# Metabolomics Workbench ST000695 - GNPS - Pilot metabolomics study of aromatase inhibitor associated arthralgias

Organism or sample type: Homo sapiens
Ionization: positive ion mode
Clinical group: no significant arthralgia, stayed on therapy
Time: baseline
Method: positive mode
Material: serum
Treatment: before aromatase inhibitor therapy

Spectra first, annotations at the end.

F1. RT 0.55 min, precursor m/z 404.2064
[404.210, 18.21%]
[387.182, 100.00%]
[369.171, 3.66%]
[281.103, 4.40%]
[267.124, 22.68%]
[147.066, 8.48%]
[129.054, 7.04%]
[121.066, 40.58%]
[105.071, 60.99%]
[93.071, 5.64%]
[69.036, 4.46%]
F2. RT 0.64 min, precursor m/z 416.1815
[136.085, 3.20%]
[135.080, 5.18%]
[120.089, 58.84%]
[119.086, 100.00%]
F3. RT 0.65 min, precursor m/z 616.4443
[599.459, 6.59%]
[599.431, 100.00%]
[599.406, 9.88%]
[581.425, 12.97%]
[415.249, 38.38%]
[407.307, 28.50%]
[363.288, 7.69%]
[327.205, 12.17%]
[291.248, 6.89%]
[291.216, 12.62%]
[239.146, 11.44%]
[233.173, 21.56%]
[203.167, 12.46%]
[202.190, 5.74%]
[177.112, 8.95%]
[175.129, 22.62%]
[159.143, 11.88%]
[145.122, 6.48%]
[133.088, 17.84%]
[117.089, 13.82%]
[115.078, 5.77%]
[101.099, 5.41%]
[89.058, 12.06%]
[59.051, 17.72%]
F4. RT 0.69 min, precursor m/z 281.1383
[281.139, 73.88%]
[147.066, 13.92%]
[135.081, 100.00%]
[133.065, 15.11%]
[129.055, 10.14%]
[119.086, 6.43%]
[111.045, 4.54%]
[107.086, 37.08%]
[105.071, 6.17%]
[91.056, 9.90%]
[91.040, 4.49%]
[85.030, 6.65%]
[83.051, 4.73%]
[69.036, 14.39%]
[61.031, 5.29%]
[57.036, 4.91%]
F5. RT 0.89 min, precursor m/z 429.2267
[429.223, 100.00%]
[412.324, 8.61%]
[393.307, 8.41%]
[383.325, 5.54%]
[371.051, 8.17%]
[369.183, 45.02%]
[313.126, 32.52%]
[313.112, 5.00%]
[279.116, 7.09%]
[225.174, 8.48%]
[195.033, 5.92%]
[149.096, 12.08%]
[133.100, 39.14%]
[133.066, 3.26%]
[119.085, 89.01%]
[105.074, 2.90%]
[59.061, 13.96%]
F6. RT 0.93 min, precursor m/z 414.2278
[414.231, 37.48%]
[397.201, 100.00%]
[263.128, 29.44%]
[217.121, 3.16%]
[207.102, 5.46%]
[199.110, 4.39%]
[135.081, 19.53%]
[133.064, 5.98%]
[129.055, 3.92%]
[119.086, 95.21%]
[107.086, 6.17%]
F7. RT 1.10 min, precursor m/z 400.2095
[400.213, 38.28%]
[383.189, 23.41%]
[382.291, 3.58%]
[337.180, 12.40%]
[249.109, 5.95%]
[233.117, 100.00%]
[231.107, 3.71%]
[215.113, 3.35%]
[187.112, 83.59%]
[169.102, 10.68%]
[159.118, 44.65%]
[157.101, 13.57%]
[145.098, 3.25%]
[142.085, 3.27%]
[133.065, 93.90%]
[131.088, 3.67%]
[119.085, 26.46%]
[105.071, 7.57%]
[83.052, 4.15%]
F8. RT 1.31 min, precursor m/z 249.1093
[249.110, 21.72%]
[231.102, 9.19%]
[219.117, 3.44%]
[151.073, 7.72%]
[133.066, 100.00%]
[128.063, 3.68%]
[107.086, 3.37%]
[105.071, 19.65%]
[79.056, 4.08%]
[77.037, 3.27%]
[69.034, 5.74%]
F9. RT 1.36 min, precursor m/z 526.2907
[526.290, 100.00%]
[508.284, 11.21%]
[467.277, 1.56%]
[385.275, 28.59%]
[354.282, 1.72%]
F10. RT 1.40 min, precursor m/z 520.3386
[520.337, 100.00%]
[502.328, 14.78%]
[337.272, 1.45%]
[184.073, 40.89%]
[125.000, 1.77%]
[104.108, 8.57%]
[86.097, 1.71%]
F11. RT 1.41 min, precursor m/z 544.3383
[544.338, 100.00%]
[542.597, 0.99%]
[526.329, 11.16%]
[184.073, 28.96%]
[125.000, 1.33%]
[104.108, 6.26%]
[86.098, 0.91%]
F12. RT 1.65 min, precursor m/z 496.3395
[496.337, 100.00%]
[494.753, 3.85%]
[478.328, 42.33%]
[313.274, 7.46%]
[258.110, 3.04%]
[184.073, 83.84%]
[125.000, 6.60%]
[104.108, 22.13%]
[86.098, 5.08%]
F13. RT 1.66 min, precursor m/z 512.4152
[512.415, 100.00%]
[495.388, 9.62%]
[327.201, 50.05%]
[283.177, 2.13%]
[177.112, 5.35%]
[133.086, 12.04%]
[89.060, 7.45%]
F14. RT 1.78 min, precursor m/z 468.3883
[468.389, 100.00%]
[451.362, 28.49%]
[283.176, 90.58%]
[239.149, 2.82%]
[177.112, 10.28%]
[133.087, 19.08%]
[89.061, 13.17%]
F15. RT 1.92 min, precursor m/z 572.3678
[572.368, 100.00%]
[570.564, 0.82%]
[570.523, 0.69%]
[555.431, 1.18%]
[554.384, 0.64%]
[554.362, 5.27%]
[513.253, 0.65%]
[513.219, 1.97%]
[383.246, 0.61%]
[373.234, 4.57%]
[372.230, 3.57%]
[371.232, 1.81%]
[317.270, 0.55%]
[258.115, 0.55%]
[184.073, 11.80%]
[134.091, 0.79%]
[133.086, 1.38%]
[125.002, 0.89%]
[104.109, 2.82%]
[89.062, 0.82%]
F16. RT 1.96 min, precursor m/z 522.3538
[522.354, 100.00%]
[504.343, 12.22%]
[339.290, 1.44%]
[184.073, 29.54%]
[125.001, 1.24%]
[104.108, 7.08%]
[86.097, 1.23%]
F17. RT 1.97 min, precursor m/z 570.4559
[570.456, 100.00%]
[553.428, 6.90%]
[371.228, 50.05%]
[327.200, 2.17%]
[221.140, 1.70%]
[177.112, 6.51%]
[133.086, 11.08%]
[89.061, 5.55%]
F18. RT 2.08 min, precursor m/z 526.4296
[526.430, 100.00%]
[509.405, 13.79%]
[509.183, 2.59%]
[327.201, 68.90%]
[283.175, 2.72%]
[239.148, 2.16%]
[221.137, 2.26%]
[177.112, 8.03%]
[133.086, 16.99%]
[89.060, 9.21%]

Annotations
F1 (404.2064): Likely formula C22H26O6 ([M+NH4]+, ion C22H30NO6+). Confidence 0.99.
Peaks: 93.071 = C7H9+; 121.066 = C8H9O+; 129.054 = C6H9O3+; 147.066 = C6H11O4+; 267.124 = C14H19O5+; 281.103 = C14H17O6+; 387.182 = C22H27O6+ loss of NH3; 404.210 = precursor
Candidates for C22H26O6 [M+NH4]+, with the chance of each: Cc1ccc(C2OC3COC(c4ccc(C)cc4)OC3C(C(O)CO)O2)cc1 (0.47); Cc1cccc(C2OC3COC(c4cccc(C)c4)OC3C(C(O)CO)O2)c1 (0.06); Cc1ccccc1C1OC2COC(c3ccccc3C)OC2C(C(O)CO)O1 (0.05); Cc1ccc(C2OCC(C3OC(c4ccc(C)cc4)OC3C(O)CO)O2)cc1 (0.04); none of these (0.38)
F2 (416.1815): Unassigned.
F3 (616.4443): Unknown.
F4 (281.1383): Composition C15H21O5+; not identified further.
Peaks: 91.040 = C3H7O3+; 105.071 = C8H9+; 107.086 = C8H11+; 111.045 = C6H7O2+; 119.086 = C9H11+; 129.055 = C6H9O3+; 133.065 = C9H9O+; 135.081 = C9H11O+; 147.066 = C6H11O4+; 281.139 = precursor
F5 (429.2267): Not annotated.
F6 (414.2278): Composition C24H32NO5+; not identified further.
Peaks: 107.086 = C8H11+; 119.086 = C9H11+; 133.064 = C9H9O+; 135.081 = C9H11O+; 207.102 = C12H15O3+; 263.128 = C15H19O4+; 397.201 = C24H29O5+ loss of NH3; 414.231 = precursor
F7 (400.2095): Likely formula C23H26O5 ([M+NH4]+, ion C23H30NO5+).
Peaks: 119.085 = C9H11+; 133.065 = C9H9O+; 157.101 = C12H13+; 159.118 = C12H15+; 169.102 = C13H13+; 187.112 = C13H15O+; 233.117 = C14H17O3+; 337.180 = C22H25O3+ loss of CH5NO2; 400.213 = precursor
F8 (249.1093): Composition C14H17O4+; not identified further. Confidence 1.00.
Peaks: 69.034 = C4H5O+; 133.066 = C9H9O+; 231.102 = C14H15O3+ loss of H2O; 249.110 = precursor
F9 (526.2907): Fragments are those of a lysophosphatidylethanolamine. Mass fits LPE 22:6, C27H44NO7P, as [M+H]+.
Peaks: 385.275 = C25H37O3+; 508.284 = C27H43NO6P+ loss of H2O; 526.290 = precursor
F10 (520.3386): Fragments are those of a lysophosphatidylcholine. Mass fits LPC 18:2, C26H50NO7P, as [M+H]+. The chain is known only by its carbons and double bonds.
Peaks: 86.097 = C5H12N+; 104.108 = C5H14NO+; 125.000 = C2H6O4P+; 184.073 = C5H15NO4P+; 502.328 = C26H49NO6P+ loss of H2O; 520.337 = precursor
F11 (544.3383): [M+H]+ of LPC 20:4, C28H50NO7P (rule-based lipid annotation).
Peaks: 104.108 = C5H14NO+; 125.000 = C2H6O4P+; 184.073 = C5H15NO4P+; 526.329 = C28H49NO6P+ loss of H2O; 544.338 = precursor
F12 (496.3395): Fragments are those of a lysophosphatidylcholine. Mass fits LPC 16:0, C24H50NO7P, as [M+H]+. Branching and the place of the chain on the backbone are not determined.
Peaks: 86.098 = C5H12N+; 104.108 = C5H14NO+; 125.000 = C2H6O4P+; 184.073 = C5H15NO4P+; 313.274 = C19H37O3+; 478.328 = C24H49NO6P+ loss of H2O; 496.337 = precursor
F13 (512.4152): Likely formula C26H54O8 ([M+NH4]+, ion C26H58NO8+). Likely class: Organooxygen compounds. Confidence 0.97.
Peaks: 89.060 = C4H9O2+; 133.086 = C6H13O3+; 177.112 = C8H17O4+; 283.177 = C12H27O7+; 327.201 = C14H31O8+; 495.388 = C26H55O8+ loss of NH3; 512.415 = precursor
Candidates for C26H54O8 [M+NH4]+, with the chance of each: Dodecylheptaglycol, CCCCCCCCCCCCOCCOCCOCCOCCOCCOCCOCCO (0.18); CCCCCCCCCCC(C)OCCOCCOCCOCCOCCOCCOCCO (in silico) (0.07); CCCCCCCC(CCCC)OCCOCCOCCOCCOCCOCCOCCO (0.06); none of these (0.69)
F14 (468.3883): Likely formula C24H50O7 ([M+NH4]+, ion C24H54NO7+). Likely class: Organooxygen compounds. Confidence 0.98.
Peaks: 283.176 = C12H27O7+; 451.362 = C24H51O7+ loss of NH3; 468.389 = precursor
Candidates for C24H50O7 [M+NH4]+, with the chance of each: Hexaethylene glycol monododecyl ether, CCCCCCCCCCCCOCCOCCOCCOCCOCCOCCO (0.45); CCCCCCCCCCC(C)OCCOCCOCCOCCOCCOCCO (in silico) (0.04); CCCCCCCC(CCCC)OCCOCCOCCOCCOCCOCCO (0.03); none of these (0.48)
F15 (572.3678): lysophosphatidylcholine; LPC 22:4; C30H54NO7P; [M+H]+.
Peaks: 184.073 = C5H15NO4P+; 317.270 = C18H37O4+; 372.230 = C19H35NO4P+; 373.234 = C16H38O7P+; 554.362 = C30H53NO6P+ loss of H2O; 572.368 = precursor
F16 (522.3538): Fragments are those of a lysophosphatidylcholine. Mass fits LPC 18:1, C26H52NO7P, as [M+H]+.
Peaks: 86.097 = C5H12N+; 104.108 = C5H14NO+; 125.001 = C2H6O4P+; 184.073 = C5H15NO4P+; 339.290 = C21H39O3+; 504.343 = C26H51NO6P+ loss of H2O; 522.354 = precursor
F17 (570.4559): Likely formula C29H60O9 ([M+NH4]+, ion C29H64NO9+). Likely class: Organooxygen compounds.
Peaks: 89.061 = C4H9O2+; 133.086 = C6H13O3+; 177.112 = C8H17O4+; 327.200 = C14H31O8+; 371.228 = C16H35O9+; 553.428 = C29H61O9+ loss of NH3; 570.456 = precursor
Candidates for C29H60O9 [M+NH4]+, with the chance of each: CCCCCCCCCCCC(C)OCCOCCOCCOCCOCCOCCOCCOCCO (0.23); CCCCCCCCCCCCCOCCOCCOCCOCCOCCOCCOCCOCCO (0.06); CCCCCCC(CCCCCC)OCCOCCOCCOCCOCCOCCOCCOCCO (in silico) (0.03); none of these (0.68)
F18 (526.4296): Likely formula C27H56O8 ([M+NH4]+, ion C27H60NO8+). Likely class: Organooxygen compounds.
Peaks: 327.201 = C14H31O8+; 509.405 = C27H57O8+ loss of NH3; 526.430 = precursor
